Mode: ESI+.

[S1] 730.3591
70.065 390 (C4H8N+), 84.081 65 (C5H10N+), 129.102 131 (C6H13N2O+), 130.086 36, 147.113 193 (C6H15N2O2+), 167.082 47 (C8H11N2O2+), 217.134 387 (C13H17N2O+), 218.137 48, 226.155 166 (C11H20N3O2+), 243.081 36, 244.166 981 (C11H22N3O3+), 245.129 76 (C14H17N2O2+), 245.169 117, 340.133 148, 391.235 45, 730.358 1000 (C35H52N7O8S+ (precursor))
Result: Ion C35H52N7O8S+, likely [M+H]+ of C35H51N7O8S; structure open. Class: Carboxylic acids and derivatives. RT = 4.9 min

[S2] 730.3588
70.065 384 (C4H8N+), 84.080 60 (C5H10N+), 129.102 136 (C6H13N2O+), 130.086 39, 147.113 205 (C6H15N2O2+), 167.081 49 (C8H11N2O2+), 217.133 368 (C13H17N2O+), 218.137 47, 226.155 165 (C11H20N3O2+), 243.079 39, 244.165 1000 (C11H22N3O3+), 245.128 70 (C14H17N2O2+), 245.168 104, 340.132 150, 391.234 48, 730.357 992 (C35H52N7O8S+ (precursor))
Result: Ion C35H52N7O8S+, likely [M+H]+ of C35H51N7O8S; structure open. Class: Carboxylic acids and derivatives. RT = 4.8 min

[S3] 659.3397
70.065 331 (C4H8N+), 120.081 200 (C8H10N+), 141.102 310 (C7H13N2O+), 142.105 19, 155.080 21, 169.097 392 (C8H13N2O2+), 170.100 34, 183.113 18 (C9H15N2O2+), 183.149 40, 199.108 275 (C9H15N2O3+), 200.111 30, 211.144 31 (C11H19N2O2+), 217.133 130 (C13H17N2O+), 227.102 423 (C10H15N2O4+), 228.106 43, 229.118 190 (C10H17N2O4+), 229.153 26, 230.121 25, 245.127 84, 247.129 73, 298.154 57, 316.165 41, 326.172 38 (C15H24N3O5+), 344.181 355 (C15H26N3O6+), 345.185 63, 439.291 25, 491.249 25, 659.338 1000 (C32H47N6O9+ (precursor))
Result: Ion C32H47N6O9+, likely [M+H]+ of C32H46N6O9; structure open. RT = 4.9 min

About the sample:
Source: Burkholderia
Instrument: impact
Preparation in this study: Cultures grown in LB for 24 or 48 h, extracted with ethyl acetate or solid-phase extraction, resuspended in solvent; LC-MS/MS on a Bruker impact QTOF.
Treatment: untreated control
Extract: solid-phase extraction
Time: 24 h
Medium: LB
Strain: Burkholderia ambifaria H14274
Project: Burkholderia trimethoprim LB
